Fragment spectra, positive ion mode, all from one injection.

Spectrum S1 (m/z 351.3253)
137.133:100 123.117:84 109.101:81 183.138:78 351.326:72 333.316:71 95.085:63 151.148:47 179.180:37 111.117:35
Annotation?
Composition C23H43O2+; not identified further. Retention 33.8 min.
Peak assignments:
95.085 C7H11+
109.101 C8H13+
111.117 C8H15+
123.117 C9H15+
137.133 C10H17+
151.148 C11H19+
179.180 C13H23+
183.138 C11H19O2+
333.316 C23H41O+ (H2O lost)
351.326 C23H43O2+ (precursor)

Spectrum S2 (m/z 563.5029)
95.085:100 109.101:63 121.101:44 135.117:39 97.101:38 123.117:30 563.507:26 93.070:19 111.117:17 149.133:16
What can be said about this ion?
Composition C36H67O4+; not identified further. Retention 46.4 min.
Peak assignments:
93.070 C7H9+
95.085 C7H11+
97.101 C7H13+
109.101 C8H13+
111.117 C8H15+
121.101 C9H13+
123.117 C9H15+
135.117 C10H15+
149.133 C11H17+
563.507 C36H67O4+ (precursor)

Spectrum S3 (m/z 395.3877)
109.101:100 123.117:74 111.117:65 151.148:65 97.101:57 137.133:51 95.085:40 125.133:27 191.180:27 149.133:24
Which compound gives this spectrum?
Likely formula C26H50O2 ([M+H]+, ion C26H51O2+). Retention 30.4 min.
Peak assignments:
95.085 C7H11+
97.101 C7H13+
109.101 C8H13+
111.117 C8H15+
123.117 C9H15+
125.133 C9H17+
137.133 C10H17+
149.133 C11H17+
151.148 C11H19+
191.180 C14H23+

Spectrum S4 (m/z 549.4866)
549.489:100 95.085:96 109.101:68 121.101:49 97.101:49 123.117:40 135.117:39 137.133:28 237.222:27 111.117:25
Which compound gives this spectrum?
Composition C35H65O4+; not identified further. Retention 42.4 min.
Peak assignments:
95.085 C7H11+
97.101 C7H13+
109.101 C8H13+
111.117 C8H15+
121.101 C9H13+
123.117 C9H15+
135.117 C10H15+
137.133 C10H17+
237.222 C16H29O+
549.489 C35H65O4+ (precursor)

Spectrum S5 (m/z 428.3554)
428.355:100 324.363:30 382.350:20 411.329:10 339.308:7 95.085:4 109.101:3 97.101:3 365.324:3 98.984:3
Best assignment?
Likely formula C25H49NO2S ([M+H]+, ion C25H50NO2S+). Retention 39.6 min.
Peak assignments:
95.085 C7H11+
97.101 C7H13+
109.101 C8H13+
324.363 C22H46N+
339.308 C22H43S+ (C3H7NO2 lost)
365.324 C24H45S+ (CH5NO2 lost)
382.350 C24H48NS+ (CH2O2 lost)
411.329 C25H47O2S+ (NH3 lost)
428.355 C25H50NO2S+ (precursor)

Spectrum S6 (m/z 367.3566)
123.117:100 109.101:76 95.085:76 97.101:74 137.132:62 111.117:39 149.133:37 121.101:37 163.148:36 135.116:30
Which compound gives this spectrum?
Likely formula C24H46O2 ([M+H]+, ion C24H47O2+). Retention 39.7 min.
Peak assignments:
95.085 C7H11+
97.101 C7H13+
109.101 C8H13+
111.117 C8H15+
121.101 C9H13+
123.117 C9H15+
135.116 C10H15+
137.132 C10H17+
149.133 C11H17+
163.148 C12H19+

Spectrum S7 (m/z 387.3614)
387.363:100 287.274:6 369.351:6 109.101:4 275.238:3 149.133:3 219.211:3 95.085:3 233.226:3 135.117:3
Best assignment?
Likely formula C27H46O ([M+H]+, ion C27H47O+). Retention 35.3 min.
Peak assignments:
95.085 C7H11+
109.101 C8H13+
135.117 C10H15+
149.133 C11H17+
219.211 C16H27+
233.226 C17H29+
275.238 C19H31O+
287.274 C21H35+
369.351 C27H45+ (H2O lost)
387.363 C27H47O+ (precursor)
Chance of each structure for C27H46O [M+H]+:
CC(C)CCCC(C)C1CCC2C3CCC4CC(O)CCC4(C)C3=CCC12C: 0.11
not listed: 0.89

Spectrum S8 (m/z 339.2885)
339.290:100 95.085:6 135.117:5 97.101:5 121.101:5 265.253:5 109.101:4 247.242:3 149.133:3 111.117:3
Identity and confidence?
Composition C21H39O3+; not identified further. Retention 43.4 min.
Peak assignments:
95.085 C7H11+
97.101 C7H13+
109.101 C8H13+
111.117 C8H15+
121.101 C9H13+
135.117 C10H15+
149.133 C11H17+
247.242 C18H31+ (C3H8O3 lost)
265.253 C18H33O+ (C3H6O2 lost)
339.290 C21H39O3+ (precursor)

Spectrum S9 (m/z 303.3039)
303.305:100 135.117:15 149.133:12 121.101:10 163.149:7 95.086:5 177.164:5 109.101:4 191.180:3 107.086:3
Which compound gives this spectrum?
Composition C22H39+; not identified further. Retention 37.4 min.
Peak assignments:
95.086 C7H11+
107.086 C8H11+
109.101 C8H13+
121.101 C9H13+
135.117 C10H15+
149.133 C11H17+
163.149 C12H19+
177.164 C13H21+
191.180 C14H23+
303.305 C22H39+ (precursor)

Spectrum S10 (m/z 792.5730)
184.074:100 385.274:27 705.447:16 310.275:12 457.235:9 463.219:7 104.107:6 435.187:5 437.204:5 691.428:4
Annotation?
Likely formula C42H82NO10P ([M+H]+, ion C42H83NO10P+). Retention 47.6 min.
Peak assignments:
104.107 C5H14NO+
184.074 C5H15NO4P+
310.275 C19H36NO2+
385.274 C25H37O3+

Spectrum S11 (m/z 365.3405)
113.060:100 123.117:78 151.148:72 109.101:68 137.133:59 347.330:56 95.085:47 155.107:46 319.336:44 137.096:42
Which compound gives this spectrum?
Composition C24H45O2+; not identified further. Retention 35.7 min.
Peak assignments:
95.085 C7H11+
109.101 C8H13+
113.060 C6H9O2+
123.117 C9H15+
137.096 C9H13O+
137.133 C10H17+
151.148 C11H19+
155.107 C9H15O2+
319.336 C23H43+ (CH2O2 lost)
347.330 C24H43O+ (H2O lost)

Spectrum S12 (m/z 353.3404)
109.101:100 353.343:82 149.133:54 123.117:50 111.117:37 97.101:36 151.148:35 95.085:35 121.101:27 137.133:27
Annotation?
Likely formula C23H44O2 ([M+H]+, ion C23H45O2+). Retention 32.9 min.
Peak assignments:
95.085 C7H11+
97.101 C7H13+
109.101 C8H13+
111.117 C8H15+
121.101 C9H13+
123.117 C9H15+
137.133 C10H17+
149.133 C11H17+
151.148 C11H19+
353.343 C23H45O2+ (precursor)

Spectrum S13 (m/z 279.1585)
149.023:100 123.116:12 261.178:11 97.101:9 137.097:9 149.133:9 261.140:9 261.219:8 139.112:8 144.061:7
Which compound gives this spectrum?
Likely formula C16H22O4 ([M+H]+, ion C16H23O4+). Retention 30.9 min.
Peak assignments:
97.101 C7H13+
123.116 C9H15+
137.097 C9H13O+
139.112 C9H15O+
149.023 C8H5O3+
149.133 C11H17+
Chance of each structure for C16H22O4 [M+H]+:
Dibutyl phthalate, CCCCOC(=O)c1ccccc1C(=O)OCCCC: 0.11
Octyl hydrogen phthalate, CCCCCCCCOC(=O)c1ccccc1C(=O)O: 0.04
Diisobutyl phthalate, CC(C)COC(=O)c1ccccc1C(=O)OCC(C)C: 0.03
not listed: 0.82

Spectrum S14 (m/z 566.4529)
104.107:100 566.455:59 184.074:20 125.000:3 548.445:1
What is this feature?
Composition C30H65NO6P+; not identified further. Retention 40.0 min.
Peak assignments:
104.107 C5H14NO+
184.074 C5H15NO4P+
566.455 C30H65NO6P+ (precursor)

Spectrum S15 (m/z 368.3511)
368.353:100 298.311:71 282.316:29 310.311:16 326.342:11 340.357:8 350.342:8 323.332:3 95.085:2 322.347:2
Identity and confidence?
Composition C23H46NO2+; not identified further. Retention 33.3 min.
Peak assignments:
282.316 C19H40N+ (C4H6O2 lost)
298.311 C19H40NO+ (C4H6O lost)
310.311 C20H40NO+ (C3H6O lost)
323.332 C22H43O+ (CH3NO lost)
326.342 C21H44NO+ (C2H2O lost)
340.357 C22H46NO+ (CO lost)
350.342 C23H44NO+ (H2O lost)
368.353 C23H46NO2+ (precursor)

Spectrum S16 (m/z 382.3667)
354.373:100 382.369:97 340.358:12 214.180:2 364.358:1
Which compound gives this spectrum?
Composition C24H48NO2+; not identified further. Retention 30.2 min.
Peak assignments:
340.358 C22H46NO+ (C2H2O lost)
354.373 C23H48NO+ (CO lost)
382.369 C24H48NO2+ (precursor)

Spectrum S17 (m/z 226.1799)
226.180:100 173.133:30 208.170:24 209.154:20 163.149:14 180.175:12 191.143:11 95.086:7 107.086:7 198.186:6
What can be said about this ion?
Composition C13H24NO2+; not identified further. Retention 27.8 min.
Peak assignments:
95.086 C7H11+
107.086 C8H11+
163.149 C12H19+ (CH5NO2 lost)
173.133 C13H17+ (2 H2O + NH3 lost)
180.175 C12H22N+ (CH2O2 lost)
191.143 C13H19O+ (H2O + NH3 lost)
198.186 C12H24NO+ (CO lost)
208.170 C13H22NO+ (H2O lost)
209.154 C13H21O2+ (NH3 lost)
226.180 C13H24NO2+ (precursor)

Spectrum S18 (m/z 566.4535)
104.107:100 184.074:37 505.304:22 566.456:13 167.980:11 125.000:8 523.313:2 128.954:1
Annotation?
Likely formula C30H64NO6P ([M+H]+, ion C30H65NO6P+). Likely class: Glycerophospholipids. Retention 41.1 min.
Peak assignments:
104.107 C5H14NO+
125.000 C2H6O4P+
184.074 C5H15NO4P+
566.456 C30H65NO6P+ (precursor)

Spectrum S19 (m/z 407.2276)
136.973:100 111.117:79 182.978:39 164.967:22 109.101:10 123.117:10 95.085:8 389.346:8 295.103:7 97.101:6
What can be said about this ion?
Likely formula C20H38O4S2 ([M+H]+, ion C20H39O4S2+). Retention 30.2 min.
Peak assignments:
95.085 C7H11+
97.101 C7H13+
109.101 C8H13+
111.117 C8H15+
123.117 C9H15+
136.973 C3H5O2S2+
164.967 C4H5O3S2+
182.978 C4H7O4S2+
295.103 C12H23O4S2+
Chance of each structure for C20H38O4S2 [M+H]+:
CCCCC(CC)COC(=O)CSSCC(=O)OCC(CC)CCCC: 0.26
CC(C)CCCCCOC(=O)CSSCC(=O)OCCCCCC(C)C: 0.12
octyl 2-[(2-octoxy-2-oxoethyl)disulfanyl]acetate, CCCCCCCCOC(=O)CSSCC(=O)OCCCCCCCC: 0.06
not listed: 0.56

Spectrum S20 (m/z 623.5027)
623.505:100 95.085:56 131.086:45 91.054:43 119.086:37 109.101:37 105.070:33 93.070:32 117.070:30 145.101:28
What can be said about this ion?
Likely formula C41H68O5 ([M+H-H2O]+, ion C41H67O4+). Retention 43.9 min.
Peak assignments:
91.054 C7H7+
93.070 C7H9+
95.085 C7H11+
105.070 C8H9+
109.101 C8H13+
117.070 C9H9+
119.086 C9H11+
131.086 C10H11+
145.101 C11H13+
623.505 C41H67O4+ (precursor)

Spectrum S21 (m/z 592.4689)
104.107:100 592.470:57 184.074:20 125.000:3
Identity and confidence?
Lipid LPC O-24:1 (C32H66NO6P, [M+H]+); chains and positions are not fixed. Retention 39.7 min.
Peak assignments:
104.107 C5H14NO+
184.074 C5H15NO4P+
592.470 C32H67NO6P+ (precursor)

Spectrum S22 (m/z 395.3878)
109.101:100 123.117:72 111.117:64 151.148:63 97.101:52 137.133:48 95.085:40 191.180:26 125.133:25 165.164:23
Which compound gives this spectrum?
Likely formula C26H50O2 ([M+H]+, ion C26H51O2+). Retention 29.4 min.
Peak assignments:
95.085 C7H11+
97.101 C7H13+
109.101 C8H13+
111.117 C8H15+
123.117 C9H15+
125.133 C9H17+
137.133 C10H17+
151.148 C11H19+
165.164 C12H21+
191.180 C14H23+

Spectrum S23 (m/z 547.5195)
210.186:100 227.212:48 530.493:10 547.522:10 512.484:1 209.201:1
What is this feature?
Level 4: C35H67N2O2+. Retention 40.7 min.
Peak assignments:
210.186 C13H24NO+
227.212 C13H27N2O+
530.493 C35H64NO2+ (NH3 lost)
547.522 C35H67N2O2+ (precursor)

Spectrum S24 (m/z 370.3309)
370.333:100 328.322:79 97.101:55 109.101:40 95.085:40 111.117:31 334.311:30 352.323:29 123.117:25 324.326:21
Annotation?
Likely formula C22H43NO3 ([M+H]+, ion C22H44NO3+). Retention 33.2 min.
Peak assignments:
95.085 C7H11+
97.101 C7H13+
109.101 C8H13+
111.117 C8H15+
123.117 C9H15+
324.326 C21H42NO+ (CH2O2 lost)
328.322 C20H42NO2+ (C2H2O lost)
334.311 C22H40NO+ (2 H2O lost)
370.333 C22H44NO3+ (precursor)

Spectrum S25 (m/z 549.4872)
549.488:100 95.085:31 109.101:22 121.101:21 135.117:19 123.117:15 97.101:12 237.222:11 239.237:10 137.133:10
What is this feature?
Composition C35H65O4+; not identified further. Retention 43.8 min.
Peak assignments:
95.085 C7H11+
97.101 C7H13+
109.101 C8H13+
121.101 C9H13+
123.117 C9H15+
135.117 C10H15+
137.133 C10H17+
237.222 C16H29O+
239.237 C16H31O+
549.488 C35H65O4+ (precursor)

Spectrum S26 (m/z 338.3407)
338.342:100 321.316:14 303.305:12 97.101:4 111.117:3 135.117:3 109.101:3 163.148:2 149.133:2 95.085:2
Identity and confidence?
FA 22:1 amide, C22H43NO, [M+H]+ (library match). The chain is known only by its carbons and double bonds. Retention 40.9 min.
Peak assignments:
97.101 C7H13+
109.101 C8H13+
111.117 C8H15+
135.117 C10H15+
149.133 C11H17+
163.148 C12H19+
303.305 C22H39+ (H2O + NH3 lost)
321.316 C22H41O+ (NH3 lost)
338.342 C22H44NO+ (precursor)

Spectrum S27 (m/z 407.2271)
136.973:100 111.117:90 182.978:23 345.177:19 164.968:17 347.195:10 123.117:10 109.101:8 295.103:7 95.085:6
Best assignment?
Likely formula C20H38O4S2 ([M+H]+, ion C20H39O4S2+). Retention 31.3 min.
Peak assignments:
95.085 C7H11+
109.101 C8H13+
111.117 C8H15+
123.117 C9H15+
136.973 C3H5O2S2+
164.968 C4H5O3S2+
182.978 C4H7O4S2+
295.103 C12H23O4S2+
Chance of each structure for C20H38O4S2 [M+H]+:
CCCCC(CC)COC(=O)CSSCC(=O)OCC(CC)CCCC: 0.26
CC(C)CCCCCOC(=O)CSSCC(=O)OCCCCCC(C)C: 0.12
octyl 2-[(2-octoxy-2-oxoethyl)disulfanyl]acetate, CCCCCCCCOC(=O)CSSCC(=O)OCCCCCCCC: 0.06
not listed: 0.56

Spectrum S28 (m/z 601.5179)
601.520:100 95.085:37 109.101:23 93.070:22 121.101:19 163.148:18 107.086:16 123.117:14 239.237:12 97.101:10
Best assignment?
Likely formula C39H70O5 ([M+H-H2O]+, ion C39H69O4+). Likely class: Glycerolipids. Retention 47.1 min.
Peak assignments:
93.070 C7H9+
95.085 C7H11+
97.101 C7H13+
107.086 C8H11+
109.101 C8H13+
121.101 C9H13+
123.117 C9H15+
163.148 C12H19+
239.237 C16H31O+
601.520 C39H69O4+ (precursor)

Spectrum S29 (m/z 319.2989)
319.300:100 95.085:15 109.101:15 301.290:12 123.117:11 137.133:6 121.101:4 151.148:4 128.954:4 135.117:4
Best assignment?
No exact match. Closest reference: FA 18:2 ([M+H-H2O]+ 263.2369), shifted by +56.0626 (+C4H8). (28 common, 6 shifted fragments) That gives C22H39O+. Reads as C4H8 more (longer chain). The scaffold is a hypothesis. Retention 31.8 min.
Peak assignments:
95.085 C7H11+
109.101 C8H13+
121.101 C9H13+
123.117 C9H15+
135.117 C10H15+
137.133 C10H17+
151.148 C11H19+
301.290 C22H37+ (H2O lost)
319.300 C22H39O+ (precursor)

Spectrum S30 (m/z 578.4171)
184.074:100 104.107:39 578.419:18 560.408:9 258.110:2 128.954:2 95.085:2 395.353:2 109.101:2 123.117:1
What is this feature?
[M+H]+ of LPC 22:1, C30H60NO7P (rule-based lipid annotation). Retention 29.2 min.
Peak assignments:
104.107 C5H14NO+
184.074 C5H15NO4P+
560.408 C30H59NO6P+ (H2O lost)
578.419 C30H61NO7P+ (precursor)

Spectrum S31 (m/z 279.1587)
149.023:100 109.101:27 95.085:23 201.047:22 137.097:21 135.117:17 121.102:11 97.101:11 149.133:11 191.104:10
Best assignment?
Likely formula C16H22O4 ([M+H]+, ion C16H23O4+). Retention 28.7 min.
Peak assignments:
95.085 C7H11+
97.101 C7H13+
109.101 C8H13+
121.102 C9H13+
135.117 C10H15+
137.097 C9H13O+
149.023 C8H5O3+
149.133 C11H17+
Chance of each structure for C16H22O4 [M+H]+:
Dibutyl phthalate, CCCCOC(=O)c1ccccc1C(=O)OCCCC: 0.30
Diisobutyl phthalate, CC(C)COC(=O)c1ccccc1C(=O)OCC(C)C: 0.05
not listed: 0.65

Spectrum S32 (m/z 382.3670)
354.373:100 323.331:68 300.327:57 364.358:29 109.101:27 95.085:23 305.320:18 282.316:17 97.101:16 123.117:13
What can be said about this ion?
C24H48NO2+ fits the precursor and fragments; [M+H]+ of C24H47NO2. Structure not assigned. Retention 39.8 min.
Peak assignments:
95.085 C7H11+
97.101 C7H13+
109.101 C8H13+
123.117 C9H15+
282.316 C19H40N+
300.327 C19H42NO+ (C5H6O lost)
305.320 C22H41+ (C2H7NO2 lost)
323.331 C22H43O+ (C2H5NO lost)
354.373 C23H48NO+ (CO lost)
364.358 C24H46NO+ (H2O lost)

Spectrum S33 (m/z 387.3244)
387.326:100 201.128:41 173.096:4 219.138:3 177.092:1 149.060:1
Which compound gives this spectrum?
Ion formula probably C26H43O2+. Retention 39.1 min.
Peak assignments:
173.096 C12H13O+
201.128 C14H17O+
219.138 C14H19O2+
387.326 C26H43O2+ (precursor)

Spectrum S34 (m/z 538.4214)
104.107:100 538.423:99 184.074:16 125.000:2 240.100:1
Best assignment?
Composition C28H61NO6P+; not identified further. Retention 31.9 min.
Peak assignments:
104.107 C5H14NO+
184.074 C5H15NO4P+
538.423 C28H61NO6P+ (precursor)

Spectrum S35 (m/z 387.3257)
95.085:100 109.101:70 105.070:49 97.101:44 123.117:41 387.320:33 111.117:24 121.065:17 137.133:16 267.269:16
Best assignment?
Composition C26H43O2+; not identified further. Retention 44.0 min.
Peak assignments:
95.085 C7H11+
97.101 C7H13+
105.070 C8H9+
109.101 C8H13+
111.117 C8H15+
121.065 C8H9O+
123.117 C9H15+
137.133 C10H17+
267.269 C18H35O+
Chance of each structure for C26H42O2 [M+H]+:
2-phenylethenyl octadecanoate, CCCCCCCCCCCCCCCCCC(=O)OC=Cc1ccccc1: 0.39
1-Phenyl-1,3-eicosanedione, CCCCCCCCCCCCCCCCCC(=O)CC(=O)c1ccccc1: 0.13
(4-ethenylphenyl) octadecanoate, C=Cc1ccc(OC(=O)CCCCCCCCCCCCCCCCC)cc1: 0.07
not listed: 0.41

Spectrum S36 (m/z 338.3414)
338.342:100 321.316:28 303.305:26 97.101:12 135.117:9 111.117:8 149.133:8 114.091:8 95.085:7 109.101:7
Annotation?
C22H43NO, seen as [M+H]+: FA 22:1 amide. Retention 39.3 min.
Peak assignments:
97.101 C7H13+
109.101 C8H13+
111.117 C8H15+
114.091 C6H12NO+
135.117 C10H15+
149.133 C11H17+
303.305 C22H39+ (H2O + NH3 lost)
321.316 C22H41O+ (NH3 lost)
338.342 C22H44NO+ (precursor)

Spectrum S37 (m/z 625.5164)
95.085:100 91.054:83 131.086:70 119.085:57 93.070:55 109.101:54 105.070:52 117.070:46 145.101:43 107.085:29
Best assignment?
Likely formula C41H70O5 ([M+H-H2O]+, ion C41H69O4+). Retention 45.1 min.
Peak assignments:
91.054 C7H7+
93.070 C7H9+
95.085 C7H11+
105.070 C8H9+
107.085 C8H11+
109.101 C8H13+
117.070 C9H9+
119.085 C9H11+
131.086 C10H11+
145.101 C11H13+

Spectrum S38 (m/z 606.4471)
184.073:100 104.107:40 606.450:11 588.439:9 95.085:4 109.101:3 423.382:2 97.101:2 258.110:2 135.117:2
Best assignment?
Level 3: LPC 24:1 | C32H64NO7P | [M+H]+. Retention 35.8 min.
Peak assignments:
95.085 C7H11+
104.107 C5H14NO+
184.073 C5H15NO4P+
588.439 C32H63NO6P+ (H2O lost)
606.450 C32H65NO7P+ (precursor)

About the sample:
Source: Homo sapiens
Instrument: LTQ Orbitrap Velos
Preparation in this study: MPLEx chloroform/methanol extraction; lipid (organic) phase dried and analysed by LC-MS/MS in positive mode on an LTQ Orbitrap Velos.
Sample metadata: material: Calu-3 2B4 cells; time: 0 hours; method: lipidomics, positive mode; treatment: MERS-CoV delta4b mutant infection
Title: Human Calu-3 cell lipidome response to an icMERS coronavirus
